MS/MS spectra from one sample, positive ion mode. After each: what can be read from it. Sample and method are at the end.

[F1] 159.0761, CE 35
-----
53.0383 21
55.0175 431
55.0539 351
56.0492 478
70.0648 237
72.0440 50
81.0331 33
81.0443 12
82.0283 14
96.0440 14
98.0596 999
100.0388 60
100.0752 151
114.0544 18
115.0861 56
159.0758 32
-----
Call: Composition C6H11N2O3+; not identified further. Eluted at 3.1 min.
Fragment ions: 159.0758: precursor | 115.0861: C5H11N2O+ loss of CO2 | 100.0752: C5H10NO+ loss of CHNO2 | 100.0388: C4H6NO2+ loss of C2H5NO | 98.0596: C5H8NO+ loss of CH3NO2 | 72.0440: C3H6NO+ loss of C3H5NO2 | 70.0648: C4H8N+ loss of C2H3NO3 | 56.0492: C3H6N+ loss of C3H5NO3 | 55.0539: C4H7+ loss of C2H4N2O3 | 55.0175: C3H3O+ loss of C3H8N2O2
Ranked candidates for C6H10N2O3 [M+H]+: 0.08 (5-oxopyrrolidin-2-yl)methylcarbamic acid, O=C(O)NCC1CCC(=O)N1 | 0.05 3-(2-oxo-1,3-oxazolidin-5-yl)propanamide, NC(=O)CCC1CNC(=O)O1 | 0.03 (6-oxopiperidin-3-yl)carbamic acid, O=C(O)NC1CCC(=O)NC1 | 0.84 none of these

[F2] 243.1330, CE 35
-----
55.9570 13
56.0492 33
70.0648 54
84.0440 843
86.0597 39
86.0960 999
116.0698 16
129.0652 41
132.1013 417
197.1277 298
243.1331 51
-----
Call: Level 3: related to the [M+H]+ ion of Pyroglutamylvaline, CC(C)C(NC(=O)C1CCC(=O)N1)C(=O)O, with +CH2 (+14.0157 Da). Formula C11H18N2O4, [M+H]+. Reads as one more CH2 (methylated form or homolog). The formula is firmer than the structure. Eluted at 3.1 min.
Fragment ions: 243.1331: precursor | 197.1277: C10H17N2O2+ loss of CH2O2 | 132.1013: C6H14NO2+ loss of C5H5NO2 | 129.0652: C5H9N2O2+ loss of C6H10O2 | 116.0698: C5H10NO2+ loss of C6H9NO2 | 86.0960: C5H12N+ loss of C6H7NO4 | 84.0440: C4H6NO+ loss of C7H13NO3 | 70.0648: C4H8N+ loss of C7H11NO4 | 56.0492: C3H6N+ loss of C8H13NO4

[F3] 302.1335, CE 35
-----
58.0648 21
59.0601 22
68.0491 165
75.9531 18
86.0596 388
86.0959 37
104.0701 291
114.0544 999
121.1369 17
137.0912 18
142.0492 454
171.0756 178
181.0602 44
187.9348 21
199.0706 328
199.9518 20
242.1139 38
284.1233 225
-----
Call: Composition C12H20N3O6+; not identified further. Class: Carboxylic acids and derivatives. Eluted at 3.1 min.
Fragment ions: 284.1233: C12H18N3O5+ loss of H2O | 199.0706: C8H11N2O4+ loss of C4H9NO2 | 181.0602: C8H9N2O3+ loss of C4H11NO3 | 171.0756: C7H11N2O3+ loss of C5H9NO3 | 142.0492: C6H8NO3+ loss of C6H12N2O3 | 114.0544: C5H8NO2+ loss of C7H12N2O4 | 104.0701: C4H10NO2+ loss of C8H10N2O4 | 86.0596: C4H8NO+ | 68.0491: C4H6N+

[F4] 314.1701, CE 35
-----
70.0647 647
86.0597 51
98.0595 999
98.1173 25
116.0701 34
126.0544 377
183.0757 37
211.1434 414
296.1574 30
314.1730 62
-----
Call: Likely formula C14H23N3O5 ([M+H]+, ion C14H24N3O5+). Eluted at 3.1 min.
Fragment ions: 314.1730: precursor | 211.1434: C11H19N2O2+ loss of C3H5NO3 | 126.0544: C6H8NO2+ loss of C8H16N2O3 | 98.0595: C5H8NO+ | 86.0597: C4H8NO+ | 70.0647: C4H8N+
Ranked candidates for C14H23N3O5 [M+H]+: 0.08 CC(C)CC(NC(=O)C1CCCN1C=O)C(=O)NCC(=O)O (in silico) | 0.08 CCC(C)C(NC(=O)C1CCCN1C=O)C(=O)NCC(=O)O (in silico) | 0.84 none of these

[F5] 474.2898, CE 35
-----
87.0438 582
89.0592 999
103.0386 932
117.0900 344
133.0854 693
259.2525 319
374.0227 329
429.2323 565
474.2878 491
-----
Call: Likely formula C20H40O11 ([M+NH4]+, ion C20H44NO11+). Eluted at 3.2 min.
Fragment ions: 474.2878: precursor | 429.2323: C18H37O11+ loss of C2H7N | 133.0854: C6H13O3+ | 117.0900: C6H13O2+ | 103.0386: C4H7O3+ | 89.0592: C4H9O2+ | 87.0438: C4H7O2+
Ranked candidates for C20H40O11 [M+NH4]+: 0.13 CCOC(=O)COCCOCCOCCOCCOCCOCCOCCOCCO (in silico) | 0.06 COC(=O)CCOCCOCCOCCOCCOCCOCCOCCOCCO | 0.81 none of these

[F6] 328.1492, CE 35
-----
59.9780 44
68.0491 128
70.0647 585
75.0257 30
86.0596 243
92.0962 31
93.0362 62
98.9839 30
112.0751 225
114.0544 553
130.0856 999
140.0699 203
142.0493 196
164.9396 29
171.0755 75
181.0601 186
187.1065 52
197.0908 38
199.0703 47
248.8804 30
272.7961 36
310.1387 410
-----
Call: Likely formula C14H21N3O6 ([M+H]+, ion C14H22N3O6+). Class: Carboxylic acids and derivatives. Eluted at 3.2 min.
Fragment ions: 310.1387: C14H20N3O5+ loss of H2O | 199.0703: C8H11N2O4+ loss of C6H11NO2 | 187.1065: C8H15N2O3+ loss of C6H7NO3 | 181.0601: C8H9N2O3+ loss of C6H13NO3 | 171.0755: C7H11N2O3+ loss of C7H11NO3 | 142.0493: C6H8NO3+ loss of C8H14N2O3 | 140.0699: C7H10NO2+ loss of C7H12N2O4 | 130.0856: C6H12NO2+ loss of C8H10N2O4 | 114.0544: C5H8NO2+ | 112.0751: C6H10NO+ | 86.0596: C4H8NO+ | 70.0647: C4H8N+ | 68.0491: C4H6N+
Ranked candidates for C14H21N3O6 [M+H]+: 0.11 COC(=O)C1CCCN1C(=O)CNC(=O)C1CC(O)CN1C=O (in silico) | 0.89 none of these

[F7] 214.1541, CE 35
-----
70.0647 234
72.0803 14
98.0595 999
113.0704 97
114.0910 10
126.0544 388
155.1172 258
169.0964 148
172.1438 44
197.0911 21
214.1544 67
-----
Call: Likely formula C10H19N3O2 ([M+H]+, ion C10H20N3O2+). Eluted at 3.2 min.
Fragment ions: 214.1544: precursor | 172.1438: C8H18N3O+ loss of C2H2O | 169.0964: C8H13N2O2+ loss of C2H7N | 155.1172: C8H15N2O+ loss of C2H5NO | 126.0544: C6H8NO2+ loss of C4H12N2 | 113.0704: C5H9N2O+ loss of C5H11NO | 98.0595: C5H8NO+ loss of C5H12N2O | 70.0647: C4H8N+ loss of C6H12N2O2
Ranked candidates for C10H19N3O2 [M+H]+: 0.19 NCCCCNC(=O)C1CCCN1C=O (in silico) | 0.06 CN(C)CCNC(=O)CN1CCCC1=O | 0.03 NCCCCNC(=O)CN1CCCC1=O (in silico) | 0.72 none of these

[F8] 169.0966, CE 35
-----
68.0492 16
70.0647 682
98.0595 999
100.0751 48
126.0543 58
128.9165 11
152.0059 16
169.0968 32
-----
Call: Composition C8H13N2O2+; not identified further. Eluted at 3.2 min.
Fragment ions: 169.0968: precursor | 126.0543: C6H8NO2+ loss of C2H5N | 100.0751: C5H10NO+ loss of C3H3NO | 98.0595: C5H8NO+ loss of C3H5NO | 70.0647: C4H8N+ loss of C4H5NO2

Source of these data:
Organism: Homo sapiens
Mass spectrometer: Obitrap ID-X Tribrid
Study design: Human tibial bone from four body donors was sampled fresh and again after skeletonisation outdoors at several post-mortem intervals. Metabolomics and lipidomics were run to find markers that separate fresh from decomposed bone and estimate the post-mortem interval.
Sample: material: tibial bone; method: HILIC, positive ESI, metabolomics; decomposition stage: Fresh; time: 2-10 days (fresh, pre-placement); clinical group: deceased body donor
Dataset: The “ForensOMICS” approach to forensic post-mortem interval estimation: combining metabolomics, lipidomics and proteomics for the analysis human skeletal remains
